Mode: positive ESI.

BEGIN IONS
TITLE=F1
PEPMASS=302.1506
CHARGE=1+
70.066 70 C4H8N+
84.081 26 C5H10N+
86.097 12 C5H12N+
110.072 7 C5H8N3+
114.055 24 C5H8NO2+
116.071 27 C5H10NO2+
120.081 11 C8H10N+
123.045 4 C7H7O2+
125.072 4
128.071 7 C6H10NO2+
130.065 14 C9H8N+
132.081 26 C9H10N+
142.087 5 C7H12NO2+
144.081 19 C10H10N+
144.138 14
159.092 100 C10H11N2+
160.095 7
170.060 29 C11H8NO+
171.077 6 C7H11N2O3+
172.076 6 C11H10NO+
188.070 8 C11H10NO2+
205.097 4
237.102 4
257.129 6 C15H17N2O2+
283.106 15
284.109 4
285.123 54 C16H17N2O3+
286.127 5
END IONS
[M+H]+ of C16H19N3O3: trp-pro, NC(Cc1c[nH]c2ccccc12)C(=O)N1CCCC1C(=O)O, or an isomer much like it. Likely class: Carboxylic acids and derivatives. (p = 0.90). Elutes at 2.5 min.
Structure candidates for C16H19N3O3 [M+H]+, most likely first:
  trp-pro, NC(Cc1c[nH]c2ccccc12)C(=O)N1CCCC1C(=O)O, p=90%
  other, p=10%

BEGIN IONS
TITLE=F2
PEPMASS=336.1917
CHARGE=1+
51.901 6
55.055 6 C4H7+
59.889 5
70.066 22 C4H8N+
72.081 24 C4H10N+
75.941 6
84.081 54 C5H10N+
86.097 24 C5H12N+
101.060 10 C5H9O2+
112.076 40 C6H10NO+
116.071 7 C5H10NO2+
120.081 11 C8H10N+
143.118 24 C7H15N2O+
146.097 16 C10H12N+
174.091 28 C11H12NO+
207.065 19 C11H11O4+
304.115 9
318.181 22 C17H24N3O3+
319.165 42 C17H23N2O4+
336.192 100 C17H26N3O4+ (precursor)
END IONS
Ion formula probably C17H26N3O4+. (p = 0.82). Elutes at 2.5 min.

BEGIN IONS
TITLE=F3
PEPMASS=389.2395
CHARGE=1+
70.066 9 C4H8N+
72.081 3
84.081 13 C5H10N+
86.097 100 C5H12N+
87.056 6 C3H7N2O+
87.100 3
116.071 8 C5H10NO2+
120.081 3
128.071 3
128.107 4 C7H14NO+
130.087 4
173.128 74 C8H17N2O2+
174.132 3
189.123 44 C8H17N2O3+
201.123 35 C9H17N2O3+
314.208 4 C15H28N3O4+
END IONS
Ion C17H33N4O6+, likely [M+H]+ of C17H32N4O6; structure open. (p = 0.97). Elutes at 2.6 min.
Structure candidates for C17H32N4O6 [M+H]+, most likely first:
  CC(C)CC(NC(=O)C(N)CO)C(=O)NC(CC(C)C)C(=O)NCC(=O)O (in silico), p=12%
  CCC(C)C(NC(=O)C(N)CO)C(=O)NC(CC(C)C)C(=O)NCC(=O)O (in silico), p=3%
  other, p=85%

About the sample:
Source: Rattus norvegicus
Instrument: Q Exactive
Study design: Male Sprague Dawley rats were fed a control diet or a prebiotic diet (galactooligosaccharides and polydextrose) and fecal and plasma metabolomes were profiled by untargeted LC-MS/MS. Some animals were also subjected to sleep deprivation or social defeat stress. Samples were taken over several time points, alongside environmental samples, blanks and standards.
Run details: extract: methanol-water methanol-water (1:1); time: time point 1; strain: Sprague Dawley; treatment: control diet; material: feces; latitude and longitude as deposited: 42.06 N, 87.67 W; method: C18 reverse phase, positive mode, Q Exactive
Data set: ONR Primary - Stool and Plasma
Tags: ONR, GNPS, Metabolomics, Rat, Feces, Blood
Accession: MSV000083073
